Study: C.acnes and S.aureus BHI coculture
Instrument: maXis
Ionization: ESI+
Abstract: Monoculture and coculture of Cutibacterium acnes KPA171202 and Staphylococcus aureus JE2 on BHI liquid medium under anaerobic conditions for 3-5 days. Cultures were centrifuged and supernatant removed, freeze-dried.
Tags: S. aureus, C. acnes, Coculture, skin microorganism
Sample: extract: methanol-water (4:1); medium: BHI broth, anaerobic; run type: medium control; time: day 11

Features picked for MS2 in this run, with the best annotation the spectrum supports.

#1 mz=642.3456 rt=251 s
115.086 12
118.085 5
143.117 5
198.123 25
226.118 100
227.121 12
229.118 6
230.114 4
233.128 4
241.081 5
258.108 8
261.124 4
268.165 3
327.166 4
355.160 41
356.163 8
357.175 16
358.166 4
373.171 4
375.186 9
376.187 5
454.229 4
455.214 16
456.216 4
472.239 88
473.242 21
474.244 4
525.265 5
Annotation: C28H48N7O10+; most likely C28H47N7O10 as [M+H]+. No structure assigned. Class: Polypeptides. (p = 0.97).
Possible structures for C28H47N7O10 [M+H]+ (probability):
CCC(C)C(NC(=O)CN)C(=O)N1CCCC1C(=O)NC(CCC(N)=O)C(=O)NC(CCC(=O)O)C(=O)NC(C(=O)O)C(C)C (in silico) (0.10)
something else (0.90)
Peak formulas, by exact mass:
455.214: C25H31N2O6+
454.229: C20H32N5O7+
375.186: C15H27N4O7+
358.166: C9H24N7O8+
355.160: C15H23N4O6+
226.118: C10H16N3O3+
198.123: C9H16N3O2+
143.117: C7H15N2O+
118.085: C5H12NO2+
115.086: C5H11N2O+

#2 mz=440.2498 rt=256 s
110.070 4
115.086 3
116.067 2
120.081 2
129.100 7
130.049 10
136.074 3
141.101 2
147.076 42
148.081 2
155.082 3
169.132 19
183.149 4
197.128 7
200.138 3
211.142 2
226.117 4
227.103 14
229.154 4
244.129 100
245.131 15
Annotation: C20H34N5O6+; most likely C20H33N5O6 as [M+H]+. No structure assigned. (p = 0.95).
Possible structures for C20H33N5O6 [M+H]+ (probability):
CC(C)C(NC(=O)C1CCCN1)C(=O)N1CCCC1C(=O)NC(CCC(N)=O)C(=O)O (in silico) (0.16)
something else (0.84)
Peak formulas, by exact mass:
244.129: C10H18N3O4+
197.128: C10H17N2O2+
169.132: C9H17N2O+
147.076: C5H11N2O3+
130.049: C5H8NO3+
110.070: C5H8N3+

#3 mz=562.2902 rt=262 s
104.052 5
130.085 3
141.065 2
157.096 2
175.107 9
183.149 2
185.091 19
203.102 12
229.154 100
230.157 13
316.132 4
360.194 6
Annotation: C24H44N5O8S+; most likely C24H43N5O8S as [M+H]+. No structure assigned. (p = 0.91).
Peak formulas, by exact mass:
360.194: C16H30N3O4S+
229.154: C11H21N2O3+
203.102: C8H15N2O4+
185.091: C8H13N2O3+
175.107: C7H15N2O3+
104.052: C4H10NS+

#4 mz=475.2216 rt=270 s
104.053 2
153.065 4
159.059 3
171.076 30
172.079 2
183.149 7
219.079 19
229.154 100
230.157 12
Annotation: Ion formula C20H35N4O7S+; adduct and structure open. (p = 1.00).
Peak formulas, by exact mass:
229.154: C11H21N2O3+
183.149: C10H19N2O+
171.076: C7H11N2O3+
153.065: C7H9N2O2+

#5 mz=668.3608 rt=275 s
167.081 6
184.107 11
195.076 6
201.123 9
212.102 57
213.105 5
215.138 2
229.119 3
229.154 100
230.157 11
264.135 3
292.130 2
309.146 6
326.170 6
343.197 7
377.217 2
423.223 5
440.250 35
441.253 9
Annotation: C30H50N7O10+; most likely C30H49N7O10 as [M+H]+. No structure assigned. Class: Peptidomimetics. (p = 1.00).
Peak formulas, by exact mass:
309.146: C20H21O3+
229.154: C11H21N2O3+
212.102: C9H14N3O3+
201.123: C9H17N2O3+
195.076: C9H11N2O3+
184.107: C8H14N3O2+
167.081: C8H11N2O2+

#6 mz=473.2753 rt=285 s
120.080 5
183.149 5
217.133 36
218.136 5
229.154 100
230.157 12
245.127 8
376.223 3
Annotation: C25H37N4O5+; most likely C25H36N4O5 as [M+H]+. No structure assigned. Class: Polypeptides. (p = 1.00).
Possible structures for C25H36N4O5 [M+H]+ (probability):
CCC(C)C(NC(=O)C1CCCN1C(=O)C(Cc1ccccc1)NC(=O)C1CCCN1)C(=O)O (in silico) (0.19)
CC(C)CC(NC(=O)C1CCCN1C(=O)C(Cc1ccccc1)NC(=O)C1CCCN1)C(=O)O (in silico) (0.03)
something else (0.78)
Peak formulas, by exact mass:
245.127: C14H17N2O2+
229.154: C11H21N2O3+
217.133: C13H17N2O+
183.149: C10H19N2O+
120.080: C8H10N+

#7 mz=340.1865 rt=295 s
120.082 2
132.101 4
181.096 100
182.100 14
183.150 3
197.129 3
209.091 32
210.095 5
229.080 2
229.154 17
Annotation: C16H26N3O5+; most likely C16H25N3O5 as [M+H]+. No structure assigned. (p = 0.96).
Possible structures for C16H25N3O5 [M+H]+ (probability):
CCC(C)C(NC(=O)C1CCCN1C(=O)C1CCC(=O)N1)C(=O)O (in silico) (0.06)
CC(C)CC(NC(=O)C1CCCN1C(=O)C1CCC(=O)N1)C(=O)O (in silico) (0.04)
something else (0.90)
Peak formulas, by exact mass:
229.154: C11H21N2O3+
209.091: C10H13N2O3+
181.096: C9H13N2O2+

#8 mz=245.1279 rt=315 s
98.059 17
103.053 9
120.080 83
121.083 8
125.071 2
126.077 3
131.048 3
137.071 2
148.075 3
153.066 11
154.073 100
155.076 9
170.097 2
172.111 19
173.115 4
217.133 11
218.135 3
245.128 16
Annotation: Ion formula C14H17N2O2+; adduct and structure open. Class: Carboxylic acids and derivatives. (p = 1.00).
Peak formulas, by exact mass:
245.128: C14H17N2O2+ (precursor)
217.133: C13H17N2O+ loss of CO
172.111: C12H14N+ loss of C2H3NO2
154.073: C7H10N2O2+•
153.066: C7H9N2O2+ loss of C7H8
120.080: C8H10N+
103.053: C8H7+
98.059: C5H8NO+

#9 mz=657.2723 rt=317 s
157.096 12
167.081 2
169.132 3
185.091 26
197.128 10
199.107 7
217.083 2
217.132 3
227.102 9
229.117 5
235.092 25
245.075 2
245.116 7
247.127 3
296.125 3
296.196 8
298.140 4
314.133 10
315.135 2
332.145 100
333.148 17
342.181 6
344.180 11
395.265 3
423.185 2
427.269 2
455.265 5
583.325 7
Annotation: C27H41N6O13+; most likely C27H40N6O13 as [M+H]+. No structure assigned. Class: Peptidomimetics. (p = 0.93).
Possible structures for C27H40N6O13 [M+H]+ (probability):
CC(C)C(NC(=O)C(CC(=O)O)NC(=O)C1CCC(=O)N1)C(=O)N1CCCC1C(=O)NC(CO)C(=O)NC(CCC(=O)O)C(=O)O (in silico) (0.22)
something else (0.78)
Peak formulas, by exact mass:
455.265: C25H35N4O4+
344.180: C15H26N3O6+
332.145: C13H22N3O7+
314.133: C13H20N3O6+
296.196: C15H26N3O3+
245.116: C15H17O3+
229.117: C10H17N2O4+
227.102: C10H15N2O4+
199.107: C9H15N2O3+
197.128: C10H17N2O2+
185.091: C8H13N2O3+
157.096: C7H13N2O2+

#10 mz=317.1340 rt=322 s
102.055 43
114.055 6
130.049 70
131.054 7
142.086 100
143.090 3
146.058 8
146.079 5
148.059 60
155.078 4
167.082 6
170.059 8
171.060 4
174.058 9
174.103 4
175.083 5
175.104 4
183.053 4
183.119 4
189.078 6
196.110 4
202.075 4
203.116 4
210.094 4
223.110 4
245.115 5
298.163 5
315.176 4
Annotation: C13H21N2O7+; most likely C13H20N2O7 as [M+H]+. No structure assigned. Class: Carboxylic acids and derivatives. (p = 0.95).
Peak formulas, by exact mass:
171.060: C3H11N2O6+
170.059: C11H8NO+
148.059: C5H10NO4+
142.086: C7H12NO2+
130.049: C5H8NO3+
114.055: C5H8NO2+
102.055: C4H8NO2+

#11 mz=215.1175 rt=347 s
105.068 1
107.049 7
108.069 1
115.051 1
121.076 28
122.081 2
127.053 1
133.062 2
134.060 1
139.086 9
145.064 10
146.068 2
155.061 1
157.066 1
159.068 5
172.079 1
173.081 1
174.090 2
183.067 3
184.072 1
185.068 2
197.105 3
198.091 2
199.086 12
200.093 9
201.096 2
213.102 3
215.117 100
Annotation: C13H15N2O+; most likely C13H14N2O as [M+H]+. No structure assigned. (p = 0.97).
Peak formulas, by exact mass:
215.117: C13H15N2O+ (precursor)
200.093: C12H12N2O+•
199.086: C12H11N2O+ loss of CH4
198.091: C13H12NO+ loss of NH3
183.067: C12H9NO+•
174.090: C11H12NO+ loss of C2H3N
159.068: C10H9NO+•
155.061: C10H7N2+ loss of C3H8O
145.064: C10H9O+ loss of C3H6N2
139.086: C7H11N2O+ loss of C6H4
121.076: C7H9N2+ loss of C6H6O
107.049: C7H7O+
105.068: C8H9+

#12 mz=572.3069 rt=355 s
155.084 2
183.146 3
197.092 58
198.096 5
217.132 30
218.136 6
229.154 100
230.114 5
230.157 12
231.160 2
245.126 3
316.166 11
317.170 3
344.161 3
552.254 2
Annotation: C29H42N5O7+; most likely C29H41N5O7 as [M+H]+. No structure assigned. (p = 0.97).
Peak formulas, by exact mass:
229.154: C11H21N2O3+
217.132: C13H17N2O+
197.092: C9H13N2O3+

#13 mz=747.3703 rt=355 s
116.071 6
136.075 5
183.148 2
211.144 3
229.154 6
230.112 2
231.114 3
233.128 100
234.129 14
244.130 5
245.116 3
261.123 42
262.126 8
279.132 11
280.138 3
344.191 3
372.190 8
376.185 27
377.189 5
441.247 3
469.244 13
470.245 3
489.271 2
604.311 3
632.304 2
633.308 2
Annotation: C39H51N6O9+; most likely C39H50N6O9 as [M+H]+. No structure assigned. Class: Polypeptides. (p = 0.96).
Peak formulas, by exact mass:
376.185: C19H26N3O5+
372.190: C20H26N3O4+
279.132: C14H19N2O4+
261.123: C14H17N2O3+
233.128: C13H17N2O2+
229.154: C11H21N2O3+
136.075: C8H10NO+
116.071: C5H10NO2+

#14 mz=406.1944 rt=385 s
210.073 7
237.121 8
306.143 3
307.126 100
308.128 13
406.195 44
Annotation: C18H29N3NaO6+; most likely C18H29N3O6 as [M+Na]+. No structure assigned. (p = 0.99).
Peak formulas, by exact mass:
406.195: C18H29N3NaO6+ (precursor)
307.126: C15H19N2O5+ loss of C3H10NNaO
210.073: C8H13NNaO4+

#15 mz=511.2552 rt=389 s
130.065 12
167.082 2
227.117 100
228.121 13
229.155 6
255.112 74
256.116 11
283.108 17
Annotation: C27H35N4O6+; most likely C27H34N4O6 as [M+H]+. No structure assigned. (p = 0.95).
Peak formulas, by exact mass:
255.112: C15H15N2O2+
229.155: C11H21N2O3+
227.117: C14H15N2O+
130.065: C9H8N+

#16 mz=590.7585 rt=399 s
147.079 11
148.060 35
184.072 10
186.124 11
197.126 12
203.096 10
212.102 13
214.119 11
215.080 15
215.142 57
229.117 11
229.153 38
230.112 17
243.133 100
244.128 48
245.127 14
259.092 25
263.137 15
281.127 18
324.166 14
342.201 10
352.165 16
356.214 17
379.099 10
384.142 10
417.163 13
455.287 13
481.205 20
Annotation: No confident match or formula.

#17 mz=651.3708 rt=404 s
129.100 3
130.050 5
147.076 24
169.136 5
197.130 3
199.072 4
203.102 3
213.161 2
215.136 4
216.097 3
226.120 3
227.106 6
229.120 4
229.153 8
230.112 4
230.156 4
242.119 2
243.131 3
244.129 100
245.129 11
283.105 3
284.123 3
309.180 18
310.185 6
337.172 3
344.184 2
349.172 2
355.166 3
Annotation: Ion formula C31H51N6O9+; adduct and structure open. (p = 0.95).
Peak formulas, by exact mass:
244.129: C10H18N3O4+
229.153: C11H21N2O3+
229.120: C15H17O2+
227.106: C15H15O2+
147.076: C5H11N2O3+
130.050: C5H8NO3+

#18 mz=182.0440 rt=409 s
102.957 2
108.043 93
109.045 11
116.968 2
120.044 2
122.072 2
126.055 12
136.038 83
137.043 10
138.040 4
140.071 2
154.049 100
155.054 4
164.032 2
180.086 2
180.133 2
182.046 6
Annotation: C8H8NO4+; most likely C8H7NO4 as [M+H]+. No structure assigned. (p = 0.94).
Peak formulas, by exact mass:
154.049: C7H8NO3+ loss of CO
136.038: C7H6NO2+ loss of CH2O2
108.043: C6H6NO+ loss of C2H2O3

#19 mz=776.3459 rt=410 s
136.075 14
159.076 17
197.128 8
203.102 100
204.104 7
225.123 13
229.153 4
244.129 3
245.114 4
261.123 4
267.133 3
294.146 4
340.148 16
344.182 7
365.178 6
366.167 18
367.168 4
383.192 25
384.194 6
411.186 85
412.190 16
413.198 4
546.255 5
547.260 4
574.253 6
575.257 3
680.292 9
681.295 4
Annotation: C35H50N7O13+; most likely C35H49N7O13 as [M+H]+. No structure assigned. (p = 0.94).
Possible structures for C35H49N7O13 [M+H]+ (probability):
CC(C)CC(NC(=O)C1CCC(=O)N1)C(=O)NC(CC(=O)O)C(=O)NC(C)C(=O)NC(Cc1ccc(O)cc1)C(=O)N1CCCC1C(=O)NC(CO)C(=O)O (in silico) (0.10)
something else (0.90)
Peak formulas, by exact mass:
680.292: C34H42N5O10+ loss of CH8N2O3
574.253: C32H36N3O7+
411.186: C18H27N4O7+
366.167: C18H20N7O2+
344.182: C16H22N7O2+
340.148: C15H22N3O6+
261.123: C14H17N2O3+
225.123: C11H17N2O3+
203.102: C8H15N2O4+
197.128: C10H17N2O2+
159.076: C6H11N2O3+
136.075: C8H10NO+

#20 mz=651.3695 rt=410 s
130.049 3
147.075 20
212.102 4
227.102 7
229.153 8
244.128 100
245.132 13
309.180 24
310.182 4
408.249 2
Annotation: Ion formula C31H51N6O9+; adduct and structure open. (p = 0.95).
Peak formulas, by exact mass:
244.128: C10H18N3O4+
229.153: C11H21N2O3+
147.075: C5H11N2O3+

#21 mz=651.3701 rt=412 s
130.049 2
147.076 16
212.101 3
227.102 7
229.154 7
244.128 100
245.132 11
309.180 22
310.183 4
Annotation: Ion formula C31H51N6O9+; adduct and structure open. (p = 0.95).
Peak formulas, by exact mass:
244.128: C10H18N3O4+
229.154: C11H21N2O3+
147.076: C5H11N2O3+

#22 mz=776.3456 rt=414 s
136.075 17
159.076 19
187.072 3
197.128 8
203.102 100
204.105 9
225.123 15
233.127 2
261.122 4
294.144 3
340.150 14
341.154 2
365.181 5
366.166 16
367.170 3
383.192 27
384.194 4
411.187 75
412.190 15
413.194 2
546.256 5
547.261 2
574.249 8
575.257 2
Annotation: C35H50N7O13+; most likely C35H49N7O13 as [M+H]+. No structure assigned. Class: Polypeptides. (p = 0.95).
Possible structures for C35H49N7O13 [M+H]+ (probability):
CC(C)CC(NC(=O)C1CCC(=O)N1)C(=O)NC(CC(=O)O)C(=O)NC(C)C(=O)NC(Cc1ccc(O)cc1)C(=O)N1CCCC1C(=O)NC(CO)C(=O)O (in silico) (0.10)
something else (0.90)
Peak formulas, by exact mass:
365.181: C17H25N4O5+
225.123: C11H17N2O3+
203.102: C8H15N2O4+
197.128: C10H17N2O2+
159.076: C6H11N2O3+
136.075: C8H10NO+
